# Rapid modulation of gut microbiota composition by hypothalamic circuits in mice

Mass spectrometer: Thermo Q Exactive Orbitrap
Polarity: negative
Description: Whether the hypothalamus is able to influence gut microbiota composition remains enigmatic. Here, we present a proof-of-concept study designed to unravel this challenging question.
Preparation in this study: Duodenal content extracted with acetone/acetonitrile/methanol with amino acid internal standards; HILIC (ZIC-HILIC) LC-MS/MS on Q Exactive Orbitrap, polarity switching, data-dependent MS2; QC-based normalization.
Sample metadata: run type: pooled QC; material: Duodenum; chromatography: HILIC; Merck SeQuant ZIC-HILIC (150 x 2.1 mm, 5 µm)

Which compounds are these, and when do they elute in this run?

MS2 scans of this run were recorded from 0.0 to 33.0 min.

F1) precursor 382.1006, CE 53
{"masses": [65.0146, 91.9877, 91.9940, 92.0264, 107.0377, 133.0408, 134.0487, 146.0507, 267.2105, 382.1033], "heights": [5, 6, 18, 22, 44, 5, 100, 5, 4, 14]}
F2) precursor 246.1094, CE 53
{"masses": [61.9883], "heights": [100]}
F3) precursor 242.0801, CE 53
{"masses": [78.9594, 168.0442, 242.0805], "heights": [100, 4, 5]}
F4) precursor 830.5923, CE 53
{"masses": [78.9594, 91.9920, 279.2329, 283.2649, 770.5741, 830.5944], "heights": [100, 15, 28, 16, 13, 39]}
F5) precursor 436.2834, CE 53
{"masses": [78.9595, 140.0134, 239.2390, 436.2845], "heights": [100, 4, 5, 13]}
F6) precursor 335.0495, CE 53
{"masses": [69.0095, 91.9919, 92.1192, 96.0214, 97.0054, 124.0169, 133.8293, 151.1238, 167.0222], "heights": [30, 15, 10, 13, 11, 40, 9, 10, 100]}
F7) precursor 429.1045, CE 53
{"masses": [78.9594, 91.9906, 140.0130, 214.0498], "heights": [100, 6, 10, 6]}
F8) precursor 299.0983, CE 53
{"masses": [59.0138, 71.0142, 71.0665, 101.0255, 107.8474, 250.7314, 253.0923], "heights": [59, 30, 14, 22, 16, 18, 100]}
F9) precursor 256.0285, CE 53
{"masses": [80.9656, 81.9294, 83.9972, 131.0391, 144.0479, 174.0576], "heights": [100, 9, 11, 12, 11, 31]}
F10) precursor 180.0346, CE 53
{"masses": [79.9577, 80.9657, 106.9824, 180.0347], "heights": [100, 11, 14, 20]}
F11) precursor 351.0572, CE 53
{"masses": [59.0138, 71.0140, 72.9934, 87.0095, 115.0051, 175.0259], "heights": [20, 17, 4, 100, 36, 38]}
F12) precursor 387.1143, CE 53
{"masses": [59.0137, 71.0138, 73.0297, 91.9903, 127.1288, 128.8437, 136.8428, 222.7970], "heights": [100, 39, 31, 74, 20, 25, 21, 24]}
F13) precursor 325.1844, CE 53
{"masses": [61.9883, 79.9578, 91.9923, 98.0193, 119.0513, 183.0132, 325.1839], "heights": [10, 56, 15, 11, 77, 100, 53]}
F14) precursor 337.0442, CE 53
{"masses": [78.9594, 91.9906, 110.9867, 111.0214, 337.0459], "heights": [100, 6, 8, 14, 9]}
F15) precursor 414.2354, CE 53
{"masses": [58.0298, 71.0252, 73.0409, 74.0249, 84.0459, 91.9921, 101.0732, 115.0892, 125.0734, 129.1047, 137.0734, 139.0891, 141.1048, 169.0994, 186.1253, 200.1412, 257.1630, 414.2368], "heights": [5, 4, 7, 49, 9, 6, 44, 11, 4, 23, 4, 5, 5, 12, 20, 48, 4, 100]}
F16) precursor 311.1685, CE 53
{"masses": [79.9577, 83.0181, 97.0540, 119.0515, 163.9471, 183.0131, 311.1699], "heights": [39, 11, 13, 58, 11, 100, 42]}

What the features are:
F1 (382.1006): The ion is C14H16N5O8-. Likely class: Purine nucleosides. RT = 8.1 min.
Candidates for C14H17N5O8 [M-H]-, with the chance of each: S-N6-succinyladenosine, O=C(O)CC(Nc1ncnc2c1ncn2C1OC(CO)C(O)C1O)C(=O)O (37%); none of these (63%)
Assigned peaks: 382.1033 C14H16N5O8- precursor; 134.0487 C7H6N2O-•; 133.0408 C7H5N2O-; 107.0377 C6H5NO-•; 92.0264 C4H2N3-; 65.0146 C3HN2-
F2 (246.1094): The ion is C9H16N3O5-. RT = 12.8 min
F3 (242.0801): Ion C7H17NO6P-, likely [M-H]- of C7H18NO6P; structure open. Likely class: Organic phosphoric acids and derivatives. RT = 13.4 min.
Candidates for C7H18NO6P [M-H]-, with the chance of each: CN(C)CCOP(=O)(O)OCC(O)CO (30%); none of these (70%)
Assigned peaks: 242.0805 C7H17NO6P- precursor; 168.0442 C4H11NO4P- (loss of C3H6O2); 78.9594 O3P-
F4 (830.5923): Lipid: PC 18:0_18:2 (C44H84NO8P, [M+HCOO]-). Chain lengths come from the fragments; sn-positions and double-bond positions are open. RT = 8.2 min.
Assigned peaks: 830.5944 C45H85NO10P- precursor; 283.2649 C18H35O2-; 279.2329 C18H31O2-; 78.9594 O3P-
F5 (436.2834): Ion C21H43NO6P-, likely [M-H]- of C21H44NO6P; structure open. RT = 7.7 min.
Assigned peaks: 436.2845 C21H43NO6P- precursor; 239.2390 C16H31O-; 78.9595 O3P-
F6 (335.0495): The ion is C10H7N8O6-. RT = 8.8 min.
Assigned peaks: 167.0222 C5H3N4O3-; 97.0054 C3HN2O2-; 69.0095 C2HN2O-
F7 (429.1045): The ion is C10H27N2O12P2-. RT = 12.7 min.
Candidates for C5H14NO6P [2M-H]-, with the chance of each: glycerol-3-phosphoethanolamine, NCCOP(=O)(O)OCC(O)CO (30%); none of these (70%)
Assigned peaks: 214.0498 C5H13NO6P-; 78.9594 O3P-
F8 (299.0983): The ion is C10H19O10-. RT = 8.6 min.
Assigned peaks: 253.0923 C9H17O8- (loss of CH2O2); 71.0142 C3H3O2-; 59.0138 C2H3O2-
F9 (256.0285): The ion is C10H10NO5S-. Likely class: Indoles and derivatives. RT = 10.3 min.
Assigned peaks: 80.9656 HO3S-
F10 (180.0346): Ion C5H10NO4S-, likely [M-H]- of C5H11NO4S; structure open. RT = 7.6 min.
Candidates for C5H11NO4S [M-H]-, with the chance of each: Acamprosate, CC(=O)NCCCS(=O)(=O)O (18%); 2-(propanoylamino)ethanesulfonic acid, CCC(=O)NCCS(=O)(=O)O (10%); 2-(2-oxopropylamino)ethanesulfonic acid, CC(=O)CNCCS(=O)(=O)O (5%); none of these (67%)
Assigned peaks: 180.0347 C5H10NO4S- precursor; 80.9657 HO3S- (loss of C5H9NO)
F11 (351.0572): The ion is C12H15O12-. Likely class: Dihydrofurans. RT = 7.8 min.
Assigned peaks: 175.0259 C6H7O6-; 87.0095 C3H3O3-; 72.9934 C2HO3-; 71.0140 C3H3O2-; 59.0138 C2H3O2-
F12 (387.1143): The ion is C13H23O13-. RT = 11.6 min.
Assigned peaks: 73.0297 C3H5O2-; 71.0138 C3H3O2-; 59.0137 C2H3O2-
F13 (325.1844): The ion is C18H29O3S-. Likely class: Benzene and substituted derivatives. RT = 31.1 min.
Assigned peaks: 325.1839 C18H29O3S- precursor; 183.0132 C8H7O3S-; 119.0513 C8H7O-
F14 (337.0442): Ion C10H14N2O9P-, likely [M-H]- of C10H15N2O9P; structure open. Likely class: Pyrimidine nucleotides. RT = 10.3 min.
Candidates for C10H15N2O9P [M-H]-, with the chance of each: COP(=O)(O)OCC1OC(n2ccc(=O)[nH]c2=O)C(O)C1O (48%); COP(=O)(O)OC1C(CO)OC(n2ccc(=O)[nH]c2=O)C1O (3%); none of these (49%)
Assigned peaks: 337.0459 C10H14N2O9P- precursor; 111.0214 C2H8O3P-; 78.9594 O3P-
F15 (414.2354): Ion C18H32N5O6-, likely [M-H]- of C18H33N5O6; structure open. Likely class: Polypeptides. RT = 8.9 min.
Candidates for C18H33N5O6 [M-H]-, with the chance of each: CCC(C)C(N)C(=O)NCC(=O)NC(C(=O)NC(C)C(=O)NCC(=O)O)C(C)C (15%); CC(NC(=O)C(N)C(C)C)C(=O)NC(C(=O)NC(C)C(=O)NCC(=O)O)C(C)C (7%); CC(C)CC(N)C(=O)NCC(=O)NC(C(=O)NC(C)C(=O)NCC(=O)O)C(C)C (in silico) (3%); none of these (75%)
Assigned peaks: 414.2368 C18H32N5O6- precursor; 257.1630 C11H21N4O3-; 200.1412 C9H18N3O2-; 186.1253 C8H16N3O2-; 169.0994 C8H13N2O2-; 84.0459 C4H6NO-; 74.0249 C2H4NO2-; 73.0409 C2H5N2O-; 71.0252 C2H3N2O-; 58.0298 C2H4NO-
F16 (311.1685): Ion C17H27O3S-, likely [M-H]- of C17H28O3S; structure open. Likely class: Benzene and substituted derivatives. RT = 30.7 min.
Candidates for C17H28O3S [M-H]-, with the chance of each: C11-LAS, CCCCCCC(CCCC)c1ccc(S(=O)(=O)O)cc1 (11%); 4-undecan-3-ylbenzenesulfonic acid, CCCCCCCCC(CC)c1ccc(S(=O)(=O)O)cc1 (7%); 4-undecan-6-ylbenzenesulfonic acid, CCCCCC(CCCCC)c1ccc(S(=O)(=O)O)cc1 (5%); 4-undecan-4-ylbenzenesulfonic acid, CCCCCCCC(CCC)c1ccc(S(=O)(=O)O)cc1 (in silico) (5%); none of these (72%)
Assigned peaks: 311.1699 C17H27O3S- precursor; 183.0131 C8H7O3S-
